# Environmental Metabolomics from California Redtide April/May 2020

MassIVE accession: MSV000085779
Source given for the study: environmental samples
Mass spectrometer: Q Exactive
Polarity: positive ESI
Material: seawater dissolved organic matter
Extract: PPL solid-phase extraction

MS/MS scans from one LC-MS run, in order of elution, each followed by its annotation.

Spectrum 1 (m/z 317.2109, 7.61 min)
79.055	686 "C6H7+"
81.070	750 "C6H9+"
91.055	745 "C7H7+"
93.070	722 "C7H9+"
95.050	441 "C6H7O+"
95.086	577 "C7H11+"
97.065	641 "C6H9O+"
105.070	776 "C8H9+"
107.049	440 "C7H7O+"
107.086	573 "C8H11+"
109.065	492 "C7H9O+"
117.070	768 "C9H9+"
119.086	652 "C9H11+"
121.065	433 "C8H9O+"
121.101	398 "C9H13+"
129.070	842 "C10H9+"
131.086	870 "C10H11+"
133.065	423 "C9H9O+"
133.101	541 "C10H13+"
141.070	462 "C11H9+"
143.086	999 "C11H11+"
145.101	712 "C11H13+"
147.081	545 "C10H11O+"
155.085	477 "C12H11+"
157.101	601 "C12H13+"
159.117	483 "C12H15+"
161.096	506 "C11H13O+"
169.101	691 "C13H13+"
171.117	460 "C13H15+"
183.117	545 "C14H15+"
185.096	463 "C13H13O+"
187.112	455 "C13H15O+"
197.132	467 "C15H17+"
257.154	466 "C17H21O2+ (C3H8O lost)"
299.201	789 "C20H27O2+ (H2O lost)"
317.212	612 "C20H29O3+ (precursor)"
Annotation: Composition C20H29O3+; not identified further.
Ranked candidates for C20H28O3 [M+H]+: CCC=CC=COC=CC=CCC=CCC=CCCCC(=O)O, p=0.04; CCC=CCC=CC=CC=CC1OC(=O)CCCC=CCC1O, p=0.04; CCC=CCC1C(=O)C=CC1CC=CCC=CCCCC(=O)O, p=0.03; not listed, p=0.89

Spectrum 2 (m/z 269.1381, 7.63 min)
81.070	214 "C6H9+"
87.045	251 "C4H7O2+"
93.070	201 "C7H9+"
95.086	196 "C7H11+"
99.044	194 "C5H7O2+"
105.070	234 "C8H9+"
107.086	470 "C8H11+"
109.065	272 "C7H9O+"
115.039	999 "C5H7O3+"
117.070	177 "C9H9+"
119.086	182 "C9H11+"
121.101	310 "C9H13+"
123.081	186 "C8H11O+"
131.086	440 "C10H11+"
133.065	192 "C9H9O+"
135.080	304 "C9H11O+"
145.101	273 "C11H13+"
149.096	481 "C10H13O+"
153.055	420 "C8H9O3+"
159.080	277 "C11H11O+"
159.117	162 "C12H15+"
163.075	188 "C10H11O2+"
167.070	359 "C9H11O3+"
167.107	284 "C10H15O2+"
173.132	437 "C13H17+ (CH4O5 lost)"
177.091	447 "C11H13O2+ (C3H8O3 lost)"
191.107	246 "C12H15O2+ (C2H6O3 lost)"
191.143	199 "C13H19O+ (CH2O4 lost)"
195.101	201 "C11H15O3+ (C3H6O2 lost)"
209.117	263 "C12H17O3+ (C2H4O2 lost)"
211.096	448 "C11H15O4+ (C3H6O lost)"
219.103	212
219.138	826
227.127	845 "C12H19O4+ (C2H2O lost)"
237.112	335 "C13H17O4+ (CH4O lost)"
251.164	219
Annotation: Composition C14H21O5+; not identified further.

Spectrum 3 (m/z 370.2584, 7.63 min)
79.055	498 "C6H7+"
81.070	487 "C6H9+"
91.055	920 "C7H7+"
93.070	590 "C7H9+"
95.086	375 "C7H11+"
97.065	256 "C6H9O+"
105.070	619 "C8H9+"
107.086	435 "C8H11+"
109.065	266 "C7H9O+"
117.070	999 "C9H9+"
119.086	631 "C9H11+"
121.065	313 "C8H9O+"
121.101	342 "C9H13+"
129.070	539 "C10H9+"
131.086	823 "C10H11+"
133.101	812 "C10H13+"
135.080	327 "C9H11O+"
141.070	420 "C11H9+"
143.086	611 "C11H11+"
145.101	525 "C11H13+"
147.080	280 "C10H11O+"
149.096	277 "C10H13O+"
155.085	337 "C12H11+"
157.101	539 "C12H13+"
159.117	380 "C12H15+"
161.096	722 "C11H13O+"
169.101	345 "C13H13+"
171.117	356 "C13H15+"
173.132	295 "C13H17+"
175.112	239 "C12H15O+"
183.117	580 "C14H15+"
197.133	271 "C15H17+"
201.127	394 "C14H17O+"
215.143	238
219.138	268
299.200	265 "C20H27O2+ (H9NO3 lost)"
Annotation: Ion C20H36NO5+, likely [M+NH4]+ of C20H32O5; structure open.

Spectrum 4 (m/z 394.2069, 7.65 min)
79.055	30
81.034	26
81.070	39
87.045	999 "C4H7O2+"
91.055	30
93.070	35
95.050	28
95.086	25
101.060	631 "C5H9O2+"
105.055	66 "C4H9O3+"
105.070	35
107.050	32
107.086	25
109.065	38
111.044	25
115.039	39
117.070	28
119.071	674 "C5H11O3+"
121.065	31
129.070	25
131.086	31
133.065	24
135.080	32
137.060	25
147.080	24
155.070	989 "C8H11O3+"
173.081	448 "C8H13O4+"
187.096	145 "C9H15O4+"
191.091	137 "C8H15O5+"
205.107	449 "C9H17O5+"
241.106	59
259.117	258 "C12H19O6+"
273.131	25
291.144	200 "C13H23O7+"
327.159	23
359.176	35
Annotation: Ion C17H32NO9+, likely [M+NH4]+ of C17H28O9; structure open. Class: Carboxylic acids and derivatives.

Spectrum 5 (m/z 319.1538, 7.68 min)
79.055	486 "C6H7+"
81.070	569 "C6H9+"
91.055	553 "C7H7+"
93.070	607 "C7H9+"
95.050	467 "C6H7O+"
95.086	383 "C7H11+"
97.065	380 "C6H9O+"
105.070	718 "C8H9+"
107.050	458 "C7H7O+"
107.086	474 "C8H11+"
109.065	635 "C7H9O+"
117.070	498 "C9H9+"
119.086	475 "C9H11+"
121.065	464 "C8H9O+"
123.044	341 "C7H7O2+"
129.070	422 "C10H9+"
131.086	579 "C10H11+"
133.065	393 "C9H9O+"
133.101	378 "C10H13+"
135.081	479 "C9H11O+"
143.086	488 "C11H11+"
145.101	532 "C11H13+"
147.080	458 "C10H11O+"
149.096	413 "C10H13O+"
151.075	341 "C9H11O2+"
157.101	468 "C12H13+"
159.081	426 "C11H11O+"
171.117	358 "C13H15+"
173.096	373 "C12H13O+"
185.096	384 "C13H13O+"
199.112	347 "C14H15O+"
259.133	342 "C16H19O3+ (C2H4O2 lost)"
277.143	479 "C16H21O4+ (C2H2O lost)"
301.144	339 "C18H21O4+ (H2O lost)"
301.180	429
319.154	999 "C18H23O5+ (precursor)"
Annotation: Ion C18H23O5+, likely [M+H]+ of C18H22O5; structure open.

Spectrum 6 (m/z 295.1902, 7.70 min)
79.055	262 "C6H7+"
81.070	198 "C6H9+"
91.055	260 "C7H7+"
93.070	259 "C7H9+"
95.050	166 "C6H7O+"
95.086	199 "C7H11+"
97.065	999 "C6H9O+"
105.070	249 "C8H9+"
107.086	212 "C8H11+"
109.065	129 "C7H9O+"
117.070	140 "C9H9+"
119.086	456 "C9H11+"
121.065	253 "C8H9O+"
121.101	158 "C9H13+"
123.081	601 "C8H11O+"
125.096	195 "C8H13O+"
131.086	203 "C10H11+"
133.101	447 "C10H13+"
135.080	131 "C9H11O+"
137.096	137 "C9H13O+"
143.085	180 "C11H11+"
145.101	136 "C11H13+"
147.080	119 "C10H11O+"
149.096	155 "C10H13O+"
157.101	179 "C12H13+"
159.117	141 "C12H15+"
161.096	235 "C11H13O+"
171.117	123
185.096	151
185.132	327 "C14H17+"
199.148	178 "C15H19+ (C2H8O4 lost)"
203.107	127
227.143	164 "C16H19O+ (CH8O3 lost)"
245.153	119 "C16H21O2+ (CH6O2 lost)"
277.179	129 "C17H25O3+ (H2O lost)"
295.190	440 "C17H27O4+ (precursor)"
Annotation: Ion C17H27O4+, likely [M+H]+ of C17H26O4; structure open.

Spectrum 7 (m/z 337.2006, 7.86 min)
79.055	183 "C6H7+"
81.070	185 "C6H9+"
83.050	187 "C5H7O+"
91.055	176 "C7H7+"
93.070	204 "C7H9+"
95.050	145 "C6H7O+"
95.086	165 "C7H11+"
97.029	289 "C5H5O2+"
97.065	118 "C6H9O+"
101.060	185 "C5H9O2+"
105.070	199 "C8H9+"
107.050	134 "C7H7O+"
107.086	175 "C8H11+"
109.065	187 "C7H9O+"
115.076	144 "C6H11O2+"
117.070	119 "C9H9+"
119.086	158 "C9H11+"
121.065	144 "C8H9O+"
121.101	118 "C9H13+"
123.081	154 "C8H11O+"
131.086	160 "C10H11+"
133.101	145 "C10H13+"
135.081	139 "C9H11O+"
145.101	132 "C11H13+"
147.080	134 "C10H11O+"
149.096	116 "C10H13O+"
151.075	427 "C9H11O2+"
157.101	119 "C12H13+"
161.096	152 "C11H13O+"
175.112	125 "C12H15O+"
189.127	186 "C13H17O+"
207.138	177 "C13H19O2+"
235.133	902 "C14H19O3+"
305.174	144 "C18H25O4+ (CH4O lost)"
319.227	192
337.200	999 "C19H29O5+ (precursor)"
Annotation: Composition C19H29O5+; not identified further.

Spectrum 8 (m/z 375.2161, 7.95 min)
79.055	527 "C6H7+"
81.071	528 "C6H9+"
83.050	299 "C5H7O+"
91.055	595 "C7H7+"
93.070	607 "C7H9+"
95.050	476 "C6H7O+"
95.086	349 "C7H11+"
97.065	275 "C6H9O+"
105.070	628 "C8H9+"
107.050	428 "C7H7O+"
107.086	430 "C8H11+"
109.065	568 "C7H9O+"
117.070	485 "C9H9+"
119.086	552 "C9H11+"
121.065	423 "C8H9O+"
129.070	461 "C10H9+"
131.086	586 "C10H11+"
133.065	386 "C9H9O+"
133.101	421 "C10H13+"
135.080	410 "C9H11O+"
143.086	449 "C11H11+"
145.065	299 "C10H9O+"
145.101	403 "C11H13+"
147.080	465 "C10H11O+"
149.096	349 "C10H13O+"
155.086	332 "C12H11+"
157.101	364 "C12H13+"
159.081	351 "C11H11O+"
161.096	392 "C11H13O+"
163.076	280 "C10H11O2+"
169.101	349 "C13H13+"
173.096	492 "C12H13O+"
185.096	320 "C13H13O+"
259.097	325 "C15H15O4+"
343.154	354
375.216	999 "C22H31O5+ (precursor)"
Annotation: Composition C22H31O5+; not identified further.

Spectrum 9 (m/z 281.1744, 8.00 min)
79.055	299 "C6H7+"
81.070	359 "C6H9+"
91.055	254 "C7H7+"
93.070	286 "C7H9+"
95.086	305 "C7H11+"
105.070	321 "C8H9+"
107.086	280 "C8H11+"
109.065	185 "C7H9O+"
109.101	179 "C8H13+"
117.070	166 "C9H9+"
119.086	568 "C9H11+"
123.081	281 "C8H11O+"
125.096	219 "C8H13O+"
129.070	205 "C10H9+"
131.086	187 "C10H11+"
133.101	290 "C10H13+"
143.086	280 "C11H11+"
145.101	230 "C11H13+"
147.080	272 "C10H11O+"
147.117	256 "C11H15+"
157.101	191
161.096	228 "C11H13O+"
163.112	173 "C11H15O+"
165.091	221 "C10H13O2+"
171.117	218 "C13H15+"
175.148	617 "C13H19+"
185.132	403 "C14H17+ (C2H8O4 lost)"
189.091	215
189.127	224 "C13H17O+ (C3H8O3 lost)"
203.143	781 "C14H19O+ (C2H6O3 lost)"
221.117	189 "C13H17O3+ (C3H8O lost)"
221.153	268
231.138	317 "C15H19O2+ (CH6O2 lost)"
249.148	999 "C15H21O3+ (CH4O lost)"
263.164	500 "C16H23O3+ (H2O lost)"
281.175	300 "C16H25O4+ (precursor)"
Annotation: Composition C16H25O4+; not identified further.

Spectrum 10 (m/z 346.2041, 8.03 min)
79.055	73 "C6H7+"
81.070	96 "C6H9+"
83.050	52 "C5H7O+"
86.097	113 "C5H12N+"
91.055	50 "C7H7+"
93.070	90 "C7H9+"
95.050	55 "C6H7O+"
95.086	71 "C7H11+"
97.065	76 "C6H9O+"
105.070	57 "C8H9+"
107.049	52 "C7H7O+"
107.086	96 "C8H11+"
109.065	73 "C7H9O+"
109.102	57 "C8H13+"
110.060	363 "C6H8NO+"
111.044	60 "C6H7O2+"
111.081	47 "C7H11O+"
119.086	61 "C9H11+"
121.065	49 "C8H9O+"
121.101	51 "C9H13+"
128.071	211 "C6H10NO2+"
129.055	63 "C6H9O3+"
131.086	49 "C10H11+"
133.101	47 "C10H13+"
135.080	103 "C9H11O+"
135.117	63 "C10H15+"
136.084	74
145.101	49 "C11H13+"
158.063	321 "C7H12NOS+"
159.047	92 "C7H11O2S+"
176.074	999 "C7H14NO2S+"
194.085	652 "C7H16NO3S+"
233.153	48 "C15H21O2+"
298.201	441 "C16H28NO4+ (CH4S lost)"
328.194	229 "C17H30NO3S+ (H2O lost)"
346.205	528 "C17H32NO4S+ (precursor)"
Annotation: Ion formula probably C17H32NO4S+.

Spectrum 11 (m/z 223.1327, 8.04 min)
79.055	123 "C6H7+"
81.070	198 "C6H9+"
85.029	729 "C4H5O2+"
91.055	203 "C7H7+"
93.070	197 "C7H9+"
95.086	131 "C7H11+"
105.070	143 "C8H9+"
107.086	450 "C8H11+"
109.065	117 "C7H9O+"
109.102	261 "C8H13+"
117.070	141 "C9H9+"
119.086	144 "C9H11+"
121.065	129 "C8H9O+"
121.101	258 "C9H13+"
123.081	107 "C8H11O+"
125.060	100 "C7H9O2+ (C6H10O lost)"
125.096	297 "C8H13O+ (C5H6O2 lost)"
131.086	200 "C10H11+ (C3H8O3 lost)"
135.080	165 "C9H11O+ (C4H8O2 lost)"
135.117	132 "C10H15+ (C3H4O3 lost)"
137.096	138 "C9H13O+ (C4H6O2 lost)"
139.112	252 "C9H15O+ (C4H4O2 lost)"
145.101	388 "C11H13+ (C2H6O3 lost)"
149.060	104 "C9H9O2+ (C4H10O lost)"
149.096	312 "C10H13O+ (C3H6O2 lost)"
159.117	130 "C12H15+ (CH2O2 + H2O lost)"
163.075	156 "C10H11O2+ (C3H8O lost)"
163.112	593 "C11H15O+ (C2H4O2 lost)"
165.091	131 "C10H13O2+ (C3H6O lost)"
167.071	113 "C9H11O3+ (C4H8 lost)"
177.127	113 "C12H17O+ (CH2O2 lost)"
181.122	239 "C11H17O2+ (C2H2O lost)"
191.070	139
191.107	366 "C12H15O2+ (CH4O lost)"
205.122	227 "C13H17O2+ (H2O lost)"
223.132	999 "C13H19O3+ (precursor)"
Annotation: Composition C13H19O3+; not identified further.

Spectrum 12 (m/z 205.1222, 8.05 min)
79.055	48 "C6H7+"
81.070	40 "C6H9+"
85.029	235 "C4H5O2+"
91.055	105 "C7H7+"
93.070	66 "C7H9+"
95.050	44 "C6H7O+"
105.070	95 "C8H9+"
107.049	38 "C7H7O+ (C6H10O lost)"
107.086	80 "C8H11+ (C5H6O2 lost)"
109.065	37 "C7H9O+ (C6H8O lost)"
117.070	172 "C9H9+ (C4H8O2 lost)"
119.086	116 "C9H11+ (C4H6O2 lost)"
121.065	51 "C8H9O+ (C5H8O lost)"
121.101	90 "C9H13+ (C4H4O2 lost)"
129.070	35 "C10H9+ (C3H8O2 lost)"
131.049	51 "C9H7O+ (C4H10O lost)"
131.086	268 "C10H11+ (C3H6O2 lost)"
133.101	34 "C10H13+ (C3H4O2 lost)"
135.080	45 "C9H11O+ (C4H6O lost)"
137.060	51 "C8H9O2+ (C5H8 lost)"
145.065	152 "C10H9O+ (C3H8O lost)"
145.101	391 "C11H13+ (C2H4O2 lost)"
147.080	109 "C10H11O+ (C3H6O lost)"
149.060	80 "C9H9O2+ (C4H8 lost)"
149.096	46 "C10H13O+ (C3H4O lost)"
159.080	75 "C11H11O+ (C2H6O lost)"
159.117	128 "C12H15+ (CH2O2 lost)"
163.075	55 "C10H11O2+ (C3H6 lost)"
163.112	117 "C11H15O+ (C2H2O lost)"
173.096	72 "C12H13O+ (CH4O lost)"
177.091	53 "C11H13O2+ (C2H4 lost)"
177.127	48 "C12H17O+ (CO lost)"
187.075	46
187.112	108 "C13H15O+ (H2O lost)"
187.148	36
205.122	999 "C13H17O2+ (precursor)"
Annotation: Composition C13H17O2+; not identified further.
